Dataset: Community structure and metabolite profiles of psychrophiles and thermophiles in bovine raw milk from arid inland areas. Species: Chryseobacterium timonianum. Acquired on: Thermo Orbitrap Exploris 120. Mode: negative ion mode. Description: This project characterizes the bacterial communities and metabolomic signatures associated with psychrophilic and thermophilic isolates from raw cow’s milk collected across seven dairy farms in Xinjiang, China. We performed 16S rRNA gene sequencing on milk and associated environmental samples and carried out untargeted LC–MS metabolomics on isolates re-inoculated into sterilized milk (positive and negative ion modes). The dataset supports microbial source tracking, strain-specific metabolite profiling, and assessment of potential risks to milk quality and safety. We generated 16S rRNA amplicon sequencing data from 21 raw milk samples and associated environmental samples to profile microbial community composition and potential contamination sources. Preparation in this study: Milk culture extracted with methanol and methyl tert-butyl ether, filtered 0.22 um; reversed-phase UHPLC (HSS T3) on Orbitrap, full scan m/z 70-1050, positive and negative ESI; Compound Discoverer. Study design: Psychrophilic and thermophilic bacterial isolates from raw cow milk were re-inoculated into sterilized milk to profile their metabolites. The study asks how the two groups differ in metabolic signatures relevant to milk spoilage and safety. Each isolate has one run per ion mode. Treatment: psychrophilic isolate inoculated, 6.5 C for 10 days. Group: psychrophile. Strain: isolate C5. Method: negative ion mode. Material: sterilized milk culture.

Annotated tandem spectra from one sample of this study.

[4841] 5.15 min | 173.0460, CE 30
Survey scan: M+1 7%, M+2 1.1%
dominant: m/z 129.0562 [C6H9O3- (loss of CO2)] 173.0460 [precursor] 111.0456 [C6H7O2- (loss of CH2O3)]
major: m/z 129.0198 [C5H5O4- (loss of C2H4O)] 85.0298 [C4H5O2- (loss of C3H4O3)]
minor: m/z 154.9478 85.0661 [C5H9O- (loss of C2O4)] 145.0511 [C6H9O4- (loss of CO)] 101.0248 [C4H5O3- (loss of C3H4O2)] 59.0140 [C2H3O2-]
trace: m/z 67.0557 [C5H7-] 83.0505 [C5H7O- (loss of C2H2O4)] 57.0347 [C3H5O-]
Annotation: Likely formula C7H10O5 ([M-H]-, ion C7H9O5-).
Possible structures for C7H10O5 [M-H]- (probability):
  0.30 2-Oxoheptanedioic acid, O=C(O)CCCCC(=O)C(=O)O
  0.05 C=C(C(=O)O)C(O)CCC(=O)O (in silico)
  0.04 2-(2-oxoethyl)pentanedioic acid, O=CCC(CCC(=O)O)C(=O)O
  0.03 O=C(O)CCC1OC(=O)CC1O (in silico)
  0.58 none of these

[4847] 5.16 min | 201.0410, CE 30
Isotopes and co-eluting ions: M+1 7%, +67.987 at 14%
dominant: m/z 201.0410 [precursor]
major: m/z 111.0090 [C5H3O3- (loss of C3H6O3)]
minor: m/z 121.0303 [C7H5O2- (loss of CH4O4)] 129.0203 [C5H5O4- (loss of C3H4O2)] 59.0142 [C2H3O2-]
Annotation: The ion is C8H9O6-.
Possible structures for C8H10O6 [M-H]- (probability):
  0.17 3-ethoxycarbonylpent-2-enedioic acid, CCOC(=O)C(=CC(=O)O)CC(=O)O
  0.83 none of these

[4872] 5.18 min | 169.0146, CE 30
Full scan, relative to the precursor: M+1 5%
dominant: m/z 125.0249 [C6H5O3- (loss of CO2)]
major: m/z 169.0143 [precursor] 134.8659
minor: m/z 43.9599
Annotation: Likely formula C7H6O5 ([M-H]-, ion C7H5O5-).
Possible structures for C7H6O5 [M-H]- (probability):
  0.30 Phloroglucinol carboxylic acid, O=C(O)c1c(O)cc(O)cc1O
  0.10 Gallic acid, O=C(O)c1cc(O)c(O)c(O)c1
  0.60 none of these

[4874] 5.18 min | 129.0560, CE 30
dominant: m/z 59.0142 [C2H3O2- (loss of C4H6O)] 129.0566 [precursor]
major: m/z 57.0348 [C3H5O- (loss of C3H4O2)] 63.9939
Annotation: The ion is C6H9O3-.

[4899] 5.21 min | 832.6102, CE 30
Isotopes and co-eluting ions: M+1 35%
dominant: m/z 281.2492 [C18H33O2-]
minor: m/z 283.2645 [C18H35O2-] 772.6448 771.6360 168.0435 [C4H11NO4P-]
trace: m/z 282.2543 251.1223
Annotation: Lipid PC 36:1 (C44H86NO8P, [M+HCOO]-); chains and positions are not fixed.

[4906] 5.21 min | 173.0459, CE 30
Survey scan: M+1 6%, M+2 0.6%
dominant: m/z 129.0561 [C6H9O3- (loss of CO2)] 173.0460 [precursor] 111.0455 [C6H7O2- (loss of CH2O3)]
major: m/z 85.0298 [C4H5O2- (loss of C3H4O3)] 129.0198 [C5H5O4- (loss of C2H4O)]
minor: m/z 154.9478 145.0510 [C6H9O4- (loss of CO)] 85.0661 [C5H9O- (loss of C2O4)] 101.0248 [C4H5O3- (loss of C3H4O2)] 59.0140 [C2H3O2-]
trace: m/z 83.0506 [C5H7O- (loss of C2H2O4)] 67.0557 [C5H7-] 57.0348 [C3H5O-]
Annotation: Likely formula C7H10O5 ([M-H]-, ion C7H9O5-).
Possible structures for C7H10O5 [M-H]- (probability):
  0.30 2-Oxoheptanedioic acid, O=C(O)CCCCC(=O)C(=O)O
  0.05 C=C(C(=O)O)C(O)CCC(=O)O (in silico)
  0.04 2-(2-oxoethyl)pentanedioic acid, O=CCC(CCC(=O)O)C(=O)O
  0.03 O=C(O)CCC1OC(=O)CC1O (in silico)
  0.58 none of these

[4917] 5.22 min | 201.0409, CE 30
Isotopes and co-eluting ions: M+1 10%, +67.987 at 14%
dominant: m/z 201.0408 [precursor] 111.0090 [C5H3O3- (loss of C3H6O3)]
minor: m/z 59.0142 [C2H3O2-]
Annotation: The ion is C8H9O6-.
Possible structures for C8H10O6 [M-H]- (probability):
  0.05 2-(1,2-dihydroxypropyl)-1,3-dioxepine-4,7-dione, CC(O)C(O)C1OC(=O)C=CC(=O)O1
  0.05 [5-(2-hydroxyethyl)-2-oxo-1,3-dioxol-4-yl]methyl acetate, CC(=O)OCc1oc(=O)oc1CCO
  0.04 2-[2-(2-ethoxy-2-oxoethyl)-3-oxooxiran-2-yl]acetic acid, CCOC(=O)CC1(CC(=O)O)OC1=O
  0.86 none of these

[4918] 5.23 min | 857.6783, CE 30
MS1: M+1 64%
dominant: m/z 797.6568 [C46H90N2O6P- (loss of C2H4O2)]
minor: m/z 168.0438 [C4H11NO4P-] 798.6597
trace: m/z 307.2661 [C20H35O2-] 842.4759 706.9454 220.8315
Annotation: [M+HCOO]- of SM 42:2;O2, C47H93N2O6P (rule-based lipid annotation).

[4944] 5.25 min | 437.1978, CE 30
dominant: m/z 379.1204 [C22H19O6- (loss of C4H10)]
major: m/z 407.1867 [C25H27O5- (loss of CH2O)] 437.1999 [precursor] 394.1430 [C23H22O6-•] 269.0338
minor: m/z 406.1818 422.1732 [C25H26O6-•] 336.1464 368.1274 [C21H20O6-•] 337.1529 353.1030 [C20H17O6- (loss of C6H12)] 134.8215
Annotation: Likely formula C26H30O6 ([M-H]-, ion C26H29O6-).
Possible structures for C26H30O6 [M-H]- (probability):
  0.19 1-Hydroxy-3,6,7-Trimethoxy-2,8-Diprenylxanthone, COc1cc2oc3cc(OC)c(OC)c(CC=C(C)C)c3c(=O)c2c(O)c1CC=C(C)C
  0.09 CCOc1cc2oc3cc(O)c(CC=C(C)C)c(O)c3c(=O)c2c(CC=C(C)C)c1OC
  0.08 Kenganthranol C, COC1c2c(CC=C(C)C)c(C)cc(O)c2C(=O)c2c(O)cc3c(c21)CC(C(C)(C)O)O3
  0.07 CCOc1cc2oc3cc(O)c(OC)c(CC=C(C)C)c3c(=O)c2c(O)c1CC=C(C)C
  0.57 none of these

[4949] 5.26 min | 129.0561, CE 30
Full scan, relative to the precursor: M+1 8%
dominant: m/z 59.0139 [C2H3O2- (loss of C4H6O)] 129.0561 [precursor]
major: m/z 85.0297 [C4H5O2- (loss of C2H4O)]
Annotation: The ion is C6H9O3-.

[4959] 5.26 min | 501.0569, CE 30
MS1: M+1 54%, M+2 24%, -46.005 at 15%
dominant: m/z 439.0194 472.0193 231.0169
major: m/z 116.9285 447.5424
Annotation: No annotation.

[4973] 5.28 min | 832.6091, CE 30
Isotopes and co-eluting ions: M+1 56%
dominant: m/z 281.2493 [C18H33O2-]
major: m/z 283.2648 [C18H35O2-]
minor: m/z 772.6421 771.6373 168.0433 [C4H11NO4P-]
trace: m/z 282.2538 394.4362 366.4531
Annotation: Lipid PC 36:1 (C44H86NO8P, [M+HCOO]-); chains and positions are not fixed.
